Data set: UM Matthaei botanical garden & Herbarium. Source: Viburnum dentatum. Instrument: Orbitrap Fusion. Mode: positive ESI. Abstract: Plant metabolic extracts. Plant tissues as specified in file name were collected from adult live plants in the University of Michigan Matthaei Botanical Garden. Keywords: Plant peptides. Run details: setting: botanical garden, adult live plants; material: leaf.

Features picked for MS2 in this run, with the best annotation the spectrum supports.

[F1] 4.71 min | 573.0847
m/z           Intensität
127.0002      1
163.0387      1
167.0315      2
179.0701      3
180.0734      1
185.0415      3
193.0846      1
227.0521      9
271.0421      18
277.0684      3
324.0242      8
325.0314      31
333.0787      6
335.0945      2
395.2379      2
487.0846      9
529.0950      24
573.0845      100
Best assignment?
Level 3: C24H22O15 | [M+Na]+ | Quercetin 3-O-malonylglucoside or isomer | C1(COC(=O)CC(=O)O)OC(Oc2c(-c3ccc(O)c(O)c3)oc3cc(O)cc(O)c3c2=O)C(O)C(O)C1O.
Peak formulas, by exact mass: 573.0845: C24H22NaO15+ precursor | 529.0950: C23H22NaO13+ loss of CO2 | 487.0846: C21H20NaO12+ loss of C3H2O3 | 325.0314: C15H10NaO7+ | 324.0242: C15H9NaO7+• | 271.0421: C9H12NaO8+ | 227.0521: C8H12NaO6+ | 185.0415: C6H10NaO5+ | 167.0315: C6H8NaO4+ | 127.0002: C3H4NaO4+

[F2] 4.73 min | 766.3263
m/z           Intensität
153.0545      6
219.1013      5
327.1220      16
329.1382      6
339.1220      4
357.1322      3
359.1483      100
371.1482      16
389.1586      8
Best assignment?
Ion C37H52NO16+, likely [M+NH4]+ of C37H48O16; structure open.
Peak formulas, by exact mass: 389.1586: C21H25O7+ | 371.1482: C21H23O6+ | 359.1483: C20H23O6+ | 329.1382: C19H21O5+ | 327.1220: C19H19O5+ | 219.1013: C13H15O3+ | 153.0545: C8H9O3+

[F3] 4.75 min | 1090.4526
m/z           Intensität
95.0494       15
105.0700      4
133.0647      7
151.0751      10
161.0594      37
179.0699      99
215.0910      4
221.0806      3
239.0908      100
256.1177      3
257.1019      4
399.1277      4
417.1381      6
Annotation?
Ion C46H76NO28+, likely [2M+NH4]+ of C23H36O14; structure open. Class: Prenol lipids. This ion alone may not settle the call.
Peak formulas, by exact mass: 417.1381: C18H25O11+ | 399.1277: C18H23O10+ | 239.0908: C12H15O5+ | 151.0751: C9H11O2+ | 133.0647: C9H9O+ | 95.0494: C6H7O+

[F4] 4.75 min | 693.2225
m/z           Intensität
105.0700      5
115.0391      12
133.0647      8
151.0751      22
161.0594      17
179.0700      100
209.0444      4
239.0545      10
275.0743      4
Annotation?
Ion formula probably C29H41O19+.
Peak formulas, by exact mass: 239.0545: C11H11O6+ | 151.0751: C9H11O2+ | 133.0647: C9H9O+ | 115.0391: C5H7O3+ | 105.0700: C8H9+

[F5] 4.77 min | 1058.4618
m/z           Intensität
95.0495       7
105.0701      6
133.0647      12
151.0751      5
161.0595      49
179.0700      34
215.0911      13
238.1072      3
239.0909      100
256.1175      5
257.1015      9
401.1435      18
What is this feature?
Ion C46H76NO26+, likely [2M+NH4]+ of C23H36O13; structure open. This ion alone may not settle the call.
Peak formulas, by exact mass: 401.1435: C18H25O10+ | 257.1015: C12H17O6+ | 256.1175: C12H18NO5+ | 239.0909: C12H15O5+ | 215.0911: C10H15O5+ | 151.0751: C9H11O2+ | 133.0647: C9H9O+ | 105.0701: C8H9+ | 95.0495: C6H7O+
